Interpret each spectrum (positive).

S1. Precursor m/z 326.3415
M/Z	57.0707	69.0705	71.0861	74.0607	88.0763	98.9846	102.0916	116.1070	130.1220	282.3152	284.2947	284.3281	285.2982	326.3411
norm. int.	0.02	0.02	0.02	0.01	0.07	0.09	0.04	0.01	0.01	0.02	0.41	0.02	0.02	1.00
label	C4H9+	C5H9+	-	-	C4H10NO+	-	C5H12NO+	-	-	-	C18H38NO+	-	-	C21H44NO+ precursor
ID: Ion C21H44NO+, likely [M+H]+ of C21H43NO; structure open. Likely class: Fatty Acyls. Estimated probability 0.97. Retention time: 8.0 min.
Ranked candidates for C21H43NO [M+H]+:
  N-propan-2-yloctadecanamide, CCCCCCCCCCCCCCCCCC(=O)NC(C)C (44%)
  16-methyl-N-propan-2-ylheptadecanamide, CC(C)CCCCCCCCCCCCCCC(=O)NC(C)C (3%)
  none of these (53%)

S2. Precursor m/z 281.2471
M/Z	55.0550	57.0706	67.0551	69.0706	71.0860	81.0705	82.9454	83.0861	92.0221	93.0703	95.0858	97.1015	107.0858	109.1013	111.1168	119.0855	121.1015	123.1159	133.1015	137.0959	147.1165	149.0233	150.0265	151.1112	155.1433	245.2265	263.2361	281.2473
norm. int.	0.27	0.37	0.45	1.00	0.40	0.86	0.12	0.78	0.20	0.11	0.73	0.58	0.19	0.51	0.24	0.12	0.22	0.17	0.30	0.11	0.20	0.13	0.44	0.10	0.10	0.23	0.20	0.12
label	C4H7+	C4H9+	C5H7+	C5H9+	C5H11+	C6H9+	-	C6H11+	-	C7H9+	C7H11+	C7H13+	C8H11+	C8H13+	C8H15+	C9H11+	C9H13+	-	C10H13+	C9H13O+	C11H15+	-	-	C10H15O+	C10H19O+	C18H29+	-	C18H33O2+ precursor
ID: Composition C18H33O2+; not identified further. Likely class: Fatty Acyls. Estimated probability 1.00. Retention time: 8.9 min.

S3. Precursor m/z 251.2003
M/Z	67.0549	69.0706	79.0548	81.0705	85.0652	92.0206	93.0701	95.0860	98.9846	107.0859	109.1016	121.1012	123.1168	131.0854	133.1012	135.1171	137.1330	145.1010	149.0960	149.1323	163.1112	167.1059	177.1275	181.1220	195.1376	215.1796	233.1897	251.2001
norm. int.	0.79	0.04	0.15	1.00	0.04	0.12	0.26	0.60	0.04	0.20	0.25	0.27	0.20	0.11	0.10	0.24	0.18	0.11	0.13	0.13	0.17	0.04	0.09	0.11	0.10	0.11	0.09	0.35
label	C5H7+	C5H9+	C6H7+	C6H9+	C5H9O+	-	C7H9+	C7H11+	-	C8H11+	C8H13+	C9H13+	C9H15+	C10H11+	C10H13+	C10H15+	C10H17+	-	C10H13O+	C11H17+	C11H15O+	-	C12H17O+	C11H17O2+	C12H19O2+	C16H23+	C16H25O+	C16H27O2+ precursor
ID: Composition C16H27O2+; not identified further. Estimated probability 1.00. Retention time: 7.4 min.

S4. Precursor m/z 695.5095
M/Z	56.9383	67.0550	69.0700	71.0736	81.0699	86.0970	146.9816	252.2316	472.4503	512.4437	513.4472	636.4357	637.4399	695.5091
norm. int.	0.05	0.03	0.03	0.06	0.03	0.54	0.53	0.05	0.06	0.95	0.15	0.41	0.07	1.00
label	-	-	-	-	-	C5H12N+	C2H5NaO4P+	-	C30H59NNaO+	C32H59NNaO2+	-	-	-	C37H73N2NaO6P+ precursor
ID: Ion C37H73N2NaO6P+, likely [M+Na]+ of C37H73N2O6P; structure open. Likely class: Sphingolipids. Estimated probability 1.00. Retention time: 8.8 min.

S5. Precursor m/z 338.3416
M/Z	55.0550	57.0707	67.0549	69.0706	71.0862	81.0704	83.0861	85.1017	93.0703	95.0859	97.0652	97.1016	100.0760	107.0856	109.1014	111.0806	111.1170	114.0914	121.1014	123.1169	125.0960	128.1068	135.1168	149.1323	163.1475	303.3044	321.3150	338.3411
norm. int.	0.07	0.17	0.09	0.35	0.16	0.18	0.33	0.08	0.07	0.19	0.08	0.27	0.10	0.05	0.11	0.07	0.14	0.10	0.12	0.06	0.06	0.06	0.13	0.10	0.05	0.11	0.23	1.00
label	C4H7+	C4H9+	C5H7+	C5H9+	C5H11+	C6H9+	C6H11+	C6H13+	C7H9+	C7H11+	C6H9O+	C7H13+	C5H10NO+	C8H11+	C8H13+	C7H11O+	C8H15+	C6H12NO+	C9H13+	C9H15+	C8H13O+	C7H14NO+	C10H15+	C11H17+	-	-	-	C22H44NO+ precursor
ID: Composition C22H44NO+; not identified further. May be an in-source fragment. Estimated probability 1.00. Retention time: 8.5 min.

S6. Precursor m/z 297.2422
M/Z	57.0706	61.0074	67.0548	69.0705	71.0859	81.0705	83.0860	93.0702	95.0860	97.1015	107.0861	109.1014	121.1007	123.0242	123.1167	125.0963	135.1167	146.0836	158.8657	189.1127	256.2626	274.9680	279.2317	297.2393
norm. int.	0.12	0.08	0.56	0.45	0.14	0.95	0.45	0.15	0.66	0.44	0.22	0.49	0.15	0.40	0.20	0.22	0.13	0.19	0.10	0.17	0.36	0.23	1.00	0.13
label	C4H9+	-	C5H7+	C5H9+	C5H11+	C6H9+	C6H11+	C7H9+	C7H11+	C7H13+	C8H11+	C8H13+	C9H13+	-	C9H15+	C8H13O+	C10H15+	-	-	-	-	-	C18H31O2+	-
ID: Composition C18H33O3+; not identified further. Estimated probability 1.00. Retention time: 8.0 min.

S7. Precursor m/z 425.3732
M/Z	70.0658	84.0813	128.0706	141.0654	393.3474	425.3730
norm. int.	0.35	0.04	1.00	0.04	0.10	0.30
label	C4H8N+	C5H10N+	C6H10NO2+	-	C24H45N2O2+	C25H49N2O3+ precursor
ID: Ion C25H49N2O3+, likely [M+H]+ of C25H48N2O3; structure open. Estimated probability 0.96. Retention time: 7.9 min.
Ranked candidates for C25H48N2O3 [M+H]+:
  CCCCCCCCCCCCCCCCCCNC(=O)C1CCCN1C(=O)OC (in silico) (16%)
  none of these (84%)

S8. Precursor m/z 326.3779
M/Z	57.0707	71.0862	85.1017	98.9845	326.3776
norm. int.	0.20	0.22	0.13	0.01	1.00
label	C4H9+	C5H11+	C6H13+	-	C22H48N+ precursor
ID: Composition C22H48N+; not identified further. Estimated probability 0.99. Retention time: 8.8 min.

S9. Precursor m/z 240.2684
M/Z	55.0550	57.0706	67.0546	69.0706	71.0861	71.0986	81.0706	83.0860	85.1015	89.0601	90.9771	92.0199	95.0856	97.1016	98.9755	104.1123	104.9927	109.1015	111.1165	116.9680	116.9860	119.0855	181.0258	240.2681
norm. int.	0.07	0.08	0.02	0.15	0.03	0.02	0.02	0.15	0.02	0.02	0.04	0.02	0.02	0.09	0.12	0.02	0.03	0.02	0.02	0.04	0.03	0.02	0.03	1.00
label	C4H7+	C4H9+	C5H7+	C5H9+	C5H11+	-	C6H9+	C6H11+	C6H13+	-	-	-	C7H11+	C7H13+	-	-	-	C8H13+	C8H15+	-	-	-	-	C16H34N+ precursor
ID: Composition C16H34N+; not identified further. Estimated probability 1.00. Retention time: 7.7 min.

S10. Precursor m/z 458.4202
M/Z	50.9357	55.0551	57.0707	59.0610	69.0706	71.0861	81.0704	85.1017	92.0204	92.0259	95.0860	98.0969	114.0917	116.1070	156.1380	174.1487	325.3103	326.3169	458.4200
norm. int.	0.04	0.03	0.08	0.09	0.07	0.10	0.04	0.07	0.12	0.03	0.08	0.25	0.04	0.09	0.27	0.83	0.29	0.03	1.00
label	-	-	C4H9+	-	C5H9+	C5H11+	C6H9+	C6H13+	-	-	C7H11+	C6H12N+	C6H12NO+	C6H14NO+	C9H18NO+	C9H20NO2+	C21H41O2+	-	C27H56NO4+ precursor
ID: Composition C27H56NO4+; not identified further. Estimated probability 0.98. Retention time: 8.0 min.

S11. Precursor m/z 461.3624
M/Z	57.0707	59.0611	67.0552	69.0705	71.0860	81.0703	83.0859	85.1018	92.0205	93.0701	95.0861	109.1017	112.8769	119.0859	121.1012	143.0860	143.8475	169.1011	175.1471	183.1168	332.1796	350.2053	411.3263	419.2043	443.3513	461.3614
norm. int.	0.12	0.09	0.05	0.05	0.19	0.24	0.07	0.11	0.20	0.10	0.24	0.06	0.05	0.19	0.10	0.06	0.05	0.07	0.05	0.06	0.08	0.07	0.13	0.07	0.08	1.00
label	C4H9+	-	C5H7+	C5H9+	C5H11+	C6H9+	C6H11+	C6H13+	-	C7H9+	C7H11+	C8H13+	-	C9H11+	C9H13+	C11H11+	-	C13H13+	-	C14H15+	-	-	C28H43O2+	-	-	C29H49O4+ precursor
ID: Composition C29H49O4+; not identified further. Estimated probability 0.97. Retention time: 7.6 min.

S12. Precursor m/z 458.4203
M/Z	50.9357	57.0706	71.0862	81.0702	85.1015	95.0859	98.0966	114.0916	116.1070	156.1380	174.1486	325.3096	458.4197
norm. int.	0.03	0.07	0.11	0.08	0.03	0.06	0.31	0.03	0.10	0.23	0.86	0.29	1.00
label	-	C4H9+	C5H11+	C6H9+	-	C7H11+	C6H12N+	-	C6H14NO+	C9H18NO+	C9H20NO2+	-	C27H56NO4+ precursor
ID: Composition C27H56NO4+; not identified further. Estimated probability 0.98. Retention time: 8.6 min.

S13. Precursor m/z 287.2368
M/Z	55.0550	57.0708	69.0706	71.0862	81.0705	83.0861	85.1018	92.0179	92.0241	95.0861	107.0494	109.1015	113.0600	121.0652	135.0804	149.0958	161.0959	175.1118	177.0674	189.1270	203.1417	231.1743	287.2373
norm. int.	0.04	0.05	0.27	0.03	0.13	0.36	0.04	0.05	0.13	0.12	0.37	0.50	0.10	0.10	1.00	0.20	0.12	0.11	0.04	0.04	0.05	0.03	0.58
label	-	C4H9+	C5H9+	-	C6H9+	C6H11+	C6H13+	-	-	C7H11+	C7H7O+	C8H13+	-	C8H9O+	C9H11O+	C10H13O+	C11H13O+	C12H15O+	-	C13H17O+	-	-	C20H31O+ precursor
ID: Composition C20H31O+; not identified further. Estimated probability 1.00. Retention time: 8.2 min.

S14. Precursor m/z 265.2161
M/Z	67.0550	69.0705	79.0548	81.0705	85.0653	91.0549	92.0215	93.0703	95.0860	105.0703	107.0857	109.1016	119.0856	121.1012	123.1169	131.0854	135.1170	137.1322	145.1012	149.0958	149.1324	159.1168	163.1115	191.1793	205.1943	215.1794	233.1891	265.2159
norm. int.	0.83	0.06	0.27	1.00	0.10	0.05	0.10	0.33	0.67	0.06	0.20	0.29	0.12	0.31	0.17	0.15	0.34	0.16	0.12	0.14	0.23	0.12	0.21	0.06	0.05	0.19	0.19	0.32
label	C5H7+	C5H9+	C6H7+	C6H9+	C5H9O+	C7H7+	-	C7H9+	C7H11+	C8H9+	C8H11+	C8H13+	C9H11+	C9H13+	C9H15+	C10H11+	C10H15+	C10H17+	C11H13+	C10H13O+	C11H17+	-	C11H15O+	C14H23+	-	C16H23+	-	C17H29O2+ precursor
ID: Composition C17H29O2+; not identified further. Estimated probability 1.00. Retention time: 8.9 min.

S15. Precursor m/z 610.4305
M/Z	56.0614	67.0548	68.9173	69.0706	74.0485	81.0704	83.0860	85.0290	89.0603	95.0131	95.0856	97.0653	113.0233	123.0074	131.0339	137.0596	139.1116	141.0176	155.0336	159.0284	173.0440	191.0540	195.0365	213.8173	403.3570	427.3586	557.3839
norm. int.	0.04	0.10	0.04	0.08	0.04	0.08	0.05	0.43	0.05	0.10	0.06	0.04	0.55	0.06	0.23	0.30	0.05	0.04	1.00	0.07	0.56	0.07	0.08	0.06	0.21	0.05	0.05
label	-	C5H7+	-	C5H9+	-	C6H9+	C6H11+	C4H5O2+	-	C5H3O2+	C7H11+	-	C5H5O3+	-	C5H7O4+	C8H9O2+	C9H15O+	-	C7H7O4+	C6H7O5+	C7H9O5+	-	-	-	C27H47O2+	C29H47O2+	C34H53O6+
ID: Ion C34H60NO8+, likely [M+NH4]+ of C34H56O8; structure open. Estimated probability 0.95. Retention time: 8.7 min.

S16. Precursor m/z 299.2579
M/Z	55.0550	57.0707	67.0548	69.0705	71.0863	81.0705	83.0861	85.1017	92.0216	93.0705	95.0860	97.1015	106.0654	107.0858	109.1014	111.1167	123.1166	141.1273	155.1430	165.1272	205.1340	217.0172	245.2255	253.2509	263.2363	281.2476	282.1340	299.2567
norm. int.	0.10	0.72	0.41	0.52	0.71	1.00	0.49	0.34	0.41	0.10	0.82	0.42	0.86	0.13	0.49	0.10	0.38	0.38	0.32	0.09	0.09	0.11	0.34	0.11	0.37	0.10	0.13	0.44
label	C4H7+	C4H9+	C5H7+	C5H9+	C5H11+	C6H9+	C6H11+	C6H13+	-	C7H9+	C7H11+	C7H13+	-	C8H11+	C8H13+	C8H15+	C9H15+	C9H17O+	C10H19O+	-	-	-	-	-	-	C18H33O2+	-	C18H35O3+ precursor
ID: Composition C18H35O3+; not identified further. Estimated probability 1.00. Retention time: 8.9 min.
Ranked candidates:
  FA 18:1+1O, CCCCCCCCC1OC1CCCCCCCC(=O)O as [M+H]+ (25%)
  9,10-Dihydroxystearic acid, CCCCCCCCC(O)C(O)CCCCCCCC(=O)O as [M+H-H2O]+ (5%)
  none of these (70%)

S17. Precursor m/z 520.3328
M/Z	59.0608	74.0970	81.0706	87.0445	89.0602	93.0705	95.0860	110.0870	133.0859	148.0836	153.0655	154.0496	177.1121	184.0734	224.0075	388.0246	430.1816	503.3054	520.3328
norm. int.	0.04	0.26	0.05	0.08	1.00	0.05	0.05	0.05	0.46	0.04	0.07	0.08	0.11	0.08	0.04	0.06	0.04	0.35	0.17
label	-	-	C6H9+	C4H7O2+	C4H9O2+	C7H9+	C7H11+	-	C6H13O3+	-	-	C7H8NO3+	C8H17O4+	-	-	-	-	-	C22H50NO12+ precursor
ID: Composition C22H50NO12+; not identified further. Estimated probability 0.94. Retention time: 8.7 min.

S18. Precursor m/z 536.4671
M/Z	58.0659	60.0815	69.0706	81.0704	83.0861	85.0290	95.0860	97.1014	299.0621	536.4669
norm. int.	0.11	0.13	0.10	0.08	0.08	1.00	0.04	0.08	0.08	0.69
label	C3H8N+	C3H10N+	C5H9+	C6H9+	C6H11+	C4H5O2+	-	C7H13+	-	C33H62NO4+ precursor
ID: Lipid CAR 26:2 (C33H61NO4, [M+H]+); chains and positions are not fixed. Estimated probability 0.96. Retention time: 8.3 min.

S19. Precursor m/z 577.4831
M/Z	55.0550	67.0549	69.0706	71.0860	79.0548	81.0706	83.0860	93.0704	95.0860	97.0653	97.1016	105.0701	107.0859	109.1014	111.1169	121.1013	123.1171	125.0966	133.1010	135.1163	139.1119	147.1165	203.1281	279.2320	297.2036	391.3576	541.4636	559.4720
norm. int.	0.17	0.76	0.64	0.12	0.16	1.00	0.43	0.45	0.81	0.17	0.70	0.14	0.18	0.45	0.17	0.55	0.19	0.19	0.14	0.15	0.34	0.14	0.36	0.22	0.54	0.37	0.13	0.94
label	C4H7+	C5H7+	C5H9+	C5H11+	C6H7+	C6H9+	C6H11+	C7H9+	C7H11+	C6H9O+	C7H13+	C8H9+	C8H11+	C8H13+	C8H15+	C9H13+	C9H15+	C8H13O+	C10H13+	C10H15+	C9H15O+	C11H15+	C10H19O4+	C18H31O2+	-	C26H47O2+	C36H61O3+	C36H63O4+
ID: Composition C36H65O5+; not identified further. Estimated probability 0.94. Retention time: 7.7 min.

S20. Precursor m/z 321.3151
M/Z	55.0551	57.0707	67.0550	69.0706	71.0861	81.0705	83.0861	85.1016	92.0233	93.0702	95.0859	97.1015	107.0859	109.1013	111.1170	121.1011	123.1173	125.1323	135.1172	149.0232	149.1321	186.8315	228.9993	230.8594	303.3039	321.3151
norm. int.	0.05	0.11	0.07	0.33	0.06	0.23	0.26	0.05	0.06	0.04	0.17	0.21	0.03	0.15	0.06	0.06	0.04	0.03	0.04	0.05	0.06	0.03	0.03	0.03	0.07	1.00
label	C4H7+	C4H9+	C5H7+	C5H9+	C5H11+	C6H9+	C6H11+	C6H13+	-	C7H9+	C7H11+	C7H13+	C8H11+	C8H13+	C8H15+	C9H13+	C9H15+	C9H17+	C10H15+	-	C11H17+	-	-	-	-	C22H41O+ precursor
ID: Composition C22H41O+; not identified further. May be an in-source fragment. Estimated probability 1.00. Retention time: 8.6 min.

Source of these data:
Species: Homo sapiens
MS platform: Q-Exactive MS
Study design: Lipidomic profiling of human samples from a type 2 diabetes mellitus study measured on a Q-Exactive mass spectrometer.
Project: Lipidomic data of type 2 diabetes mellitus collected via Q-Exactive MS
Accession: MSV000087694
